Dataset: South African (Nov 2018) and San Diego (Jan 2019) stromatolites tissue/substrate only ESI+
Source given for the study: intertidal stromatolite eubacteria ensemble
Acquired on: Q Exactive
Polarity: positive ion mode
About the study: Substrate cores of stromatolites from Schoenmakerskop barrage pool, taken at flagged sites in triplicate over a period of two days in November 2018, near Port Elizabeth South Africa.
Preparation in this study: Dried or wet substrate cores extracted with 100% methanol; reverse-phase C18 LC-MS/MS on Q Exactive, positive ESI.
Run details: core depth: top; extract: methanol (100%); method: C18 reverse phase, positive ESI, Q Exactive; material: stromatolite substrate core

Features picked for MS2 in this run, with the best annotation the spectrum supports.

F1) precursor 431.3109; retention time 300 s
**VS [above 50% of base peak]** 106.050 [C3H8NO3+] 145.061 [C5H9N2O3+]
**S [20-50%]** 165.089 298.272 326.268 [C19H36NO3+] 413.302 [C22H41N2O5+ (H2O lost)]
**M [5-20%]** 81.070 [C6H9+] 97.101 [C7H13+] 109.101 [C8H13+] 116.034 [C4H6NO3+] 149.961 163.071 [C5H11N2O4+] 163.148 [C12H19+] 233.154 [C15H21O2+] 245.268 251.236 [C17H31O+] 280.264 [C18H34NO+] 358.135 395.291 [C22H39N2O4+ (2 H2O lost)]
**W [below 5%]** 210.995
ID: Ion C22H43N2O6+, likely [M+H]+ of C22H42N2O6; structure open. Class: Carboxylic acids and derivatives.
Possible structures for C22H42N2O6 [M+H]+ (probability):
  N-3-hydroxy-13-methyl-hexadecanoyl glycyl-serine, CC(C)CCCCCCCCCCCC(O)CC(=O)NCC(=O)NC(CO)C(=O)O (0.30)
  CCCCCCCCCCCCCCC(O)CC(=O)NCC(=O)NC(CO)C(=O)O (in silico) (0.03)
  CCCC(C)CCCCCCCCCC(O)CC(=O)NCC(=O)NC(CO)C(=O)O (0.03)
  other (0.64)

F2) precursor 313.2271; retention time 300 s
**VS [above 50% of base peak]** 144.081 [C10H10N+] 212.143 [C15H18N+]
**S [20-50%]** 156.081 [C11H10N+] 173.107 [C11H13N2+] 245.165 [C15H21N2O+ (C5H8 lost)] 257.165 [C16H21N2O+ (C4H8 lost)] 313.228 [C20H29N2O+ (precursor)]
**M [5-20%]** 130.065 [C9H8N+] 161.107 [C10H13N2+] 170.096 [C12H12N+] 229.170 [C15H21N2+ (C5H8O lost)]
**W [below 5%]** 86.096 102.091 128.107 165.088 168.081 169.088 183.104 186.127 197.120 228.138 [C15H18NO+ (C5H11N lost)] 245.190
ID: Ion C20H29N2O+, likely [M+H]+ of C20H28N2O; structure open.

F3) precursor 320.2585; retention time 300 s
**VS [above 50% of base peak]** 260.237 [C18H30N+ (C2H4O2 lost)]
**S [20-50%]** 117.070 [C9H9+] 302.248 [C20H32NO+ (H2O lost)]
**M [5-20%]** 91.054 [C7H7+] 105.070 [C8H9+] 120.081 [C8H10N+] 131.086 [C10H11+] 162.091 [C10H12NO+] 320.257 [C20H34NO2+ (precursor)]
**W [below 5%]** 83.086 93.070 95.086 119.086 145.101 147.116 156.175 159.116 238.795 243.210 278.249 302.280
ID: Ion C20H34NO2+, likely [M+H]+ of C20H33NO2; structure open. Class: Benzene and substituted derivatives.
Possible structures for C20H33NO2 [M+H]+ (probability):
  CCCCCCCCCC(O)C(Cc1ccccc1)NC(C)=O (in silico) (0.22)
  other (0.78)

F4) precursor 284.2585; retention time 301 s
**VS [above 50% of base peak]** 284.258 [C17H34NO2+ (precursor)]
**S [20-50%]** 83.086 [C6H11+] 97.101 [C7H13+] 198.221 [C13H28N+ (C4H6O2 lost)]
**M [5-20%]** 85.101 [C6H13+] 111.117 [C8H15+] 266.248 [C17H32NO+ (H2O lost)]
**W [below 5%]** 81.070 [C6H9+] 83.917 84.045 [C4H6NO+] 87.977 95.085 [C7H11+] 125.132 [C9H17+] 134.933 223.914 243.134
ID: Ion C17H34NO2+, likely [M+H]+ of C17H33NO2; structure open.
Possible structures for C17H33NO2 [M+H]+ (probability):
  N-(13-hydroxytridecyl)-2-methylprop-2-enamide, C=C(C)C(=O)NCCCCCCCCCCCCCO (0.16)
  other (0.84)

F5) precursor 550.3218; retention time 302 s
**VS [above 50% of base peak]** 83.049 [C5H7O+]
**S [20-50%]** 101.060 [C5H9O2+] 115.075 [C6H11O2+] 183.102 [C10H15O3+]
**M [5-20%]** 201.112 [C10H17O4+] 215.128 [C11H19O4+]
**W [below 5%]** 97.065 119.070 133.086 219.123 233.138 283.154 301.163 315.179 333.191
ID: Ion C26H48NO11+, likely [M+NH4]+ of C26H44O11; structure open.

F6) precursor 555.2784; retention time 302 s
**VS [above 50% of base peak]** 555.281 [C26H44NaO11+ (precursor)]
**S [20-50%]** 337.162 [C16H26NaO6+] 341.158
**M [5-20%]** 223.094 [C10H16NaO4+] 237.110 [C11H18NaO4+] 241.105 [C10H18NaO5+] 323.144 437.213 [C21H34NaO8+]
ID: Ion C26H44NaO11+, likely [M+Na]+ of C26H44O11; structure open.

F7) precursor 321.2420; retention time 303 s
**VS [above 50% of base peak]** 321.242 [C20H33O3+ (precursor)]
**S [20-50%]** 151.112 [C10H15O+] 179.143 [C12H19O+]
**M [5-20%]** 123.080 [C8H11O+] 265.180 [C16H25O3+ (C4H8 lost)] 303.232 [C20H31O2+ (H2O lost)]
**W [below 5%]** 81.070 [C6H9+] 93.070 [C7H9+] 95.085 [C7H11+] 107.086 [C8H11+] 109.065 [C7H9O+] 109.101 [C8H13+] 119.086 [C9H11+] 121.101 [C9H13+] 123.117 133.101 135.080 137.096 [C9H13O+] 139.111 147.117 165.128 [C11H17O+] 193.159
ID: The ion is C20H33O3+.

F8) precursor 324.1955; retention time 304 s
**VS [above 50% of base peak]** 130.065 [C9H8N+] 198.128 [C14H16N+]
**M [5-20%]** 143.073 256.133 [C16H18NO2+ (C5H8 lost)] 268.133 [C17H18NO2+ (C4H8 lost)]
**W [below 5%]** 144.080 156.081 183.104 212.143 250.122 324.194 [C21H26NO2+ (precursor)]
ID: Ion formula probably C21H26NO2+.

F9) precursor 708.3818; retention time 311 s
**VS [above 50% of base peak]** 83.049 [C5H7O+]
**S [20-50%]** 101.060 [C5H9O2+] 169.086 [C9H13O3+]
**M [5-20%]** 87.044 [C4H7O2+] 115.075 [C6H11O2+] 155.070 [C8H11O3+] 183.102 [C10H15O3+] 187.096 [C9H15O4+] 201.112 [C10H17O4+]
**W [below 5%]** 84.042 124.110 173.080 215.128 255.123 [C13H19O5+] 269.139 273.133 286.277 287.150
ID: Ion C33H58NO15+, likely [M+NH4]+ of C33H54O15; structure open. Class: Carboxylic acids and derivatives.

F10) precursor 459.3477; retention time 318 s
**VS [above 50% of base peak]** 165.091 [C10H13O2+]
**S [20-50%]** 205.122 [C13H17O2+]
**M [5-20%]** 81.070 [C6H9+] 95.085 [C7H11+] 107.085 [C8H11+] 109.101 [C8H13+] 135.117 [C10H15+] 149.095 [C10H13O+] 151.076 [C9H11O2+] 177.090 203.106 [C13H15O2+] 423.324 [C29H43O2+ (2 H2O lost)] 441.337 [C29H45O3+ (H2O lost)] 459.345 [C29H47O4+ (precursor)]
**W [below 5%]** 93.070 [C7H9+] 97.101 107.857 121.101 [C9H13+] 191.107 [C12H15O2+] 199.111 [C14H15O+] 227.141 376.172
ID: The ion is C29H47O4+.

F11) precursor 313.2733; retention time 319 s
**VS [above 50% of base peak]** 313.274 [C19H37O3+ (precursor)]
**M [5-20%]** 81.070 [C6H9+] 83.086 [C6H11+] 85.101 [C6H13+] 95.086 [C7H11+] 97.101 [C7H13+] 109.101 [C8H13+] 123.117 [C9H15+] 257.248 [C16H33O2+ (C3H4O lost)]
**W [below 5%]** 79.054 84.960 89.060 93.070 [C7H9+] 103.075 [C5H11O2+] 111.117 [C8H15+] 117.091 121.101 [C9H13+] 125.133 [C9H17+] 137.133 [C10H17+] 151.147 [C11H19+] 237.221 [C16H29O+ (C3H8O2 lost)] 239.237 [C16H31O+ (C3H6O2 lost)]
ID: The ion is C19H37O3+.

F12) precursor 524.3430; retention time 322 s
**VS [above 50% of base peak]** 313.274 [C19H37O3+]
**S [20-50%]** 239.237 [C16H31O+]
**M [5-20%]** 81.070 [C6H9+] 83.086 [C6H11+] 85.101 [C6H13+] 95.086 [C7H11+] 109.101 [C8H13+] 123.117 [C9H15+] 257.247 [C16H33O2+] 331.284 [C19H39O4+]
**W [below 5%]** 95.013 97.101 [C7H13+] 111.117 125.133 137.132 141.018 [C6H5O4+] 221.226 421.321 437.269 437.316 465.265 471.291
ID: Ion C25H50NO10+, likely [M+NH4]+ of C25H46O10; structure open. Class: Fatty Acyls.
Possible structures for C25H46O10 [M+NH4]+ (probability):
  CCCCCCCCCCCCCCCC(=O)OCC(O)COC1OC(C(=O)O)C(O)C(O)C1O (in silico) (0.15)
  CCCCCCCCCCCCCCCC(=O)OCC(CO)OC1OC(C(=O)O)C(O)C(O)C1O (in silico) (0.05)
  other (0.80)
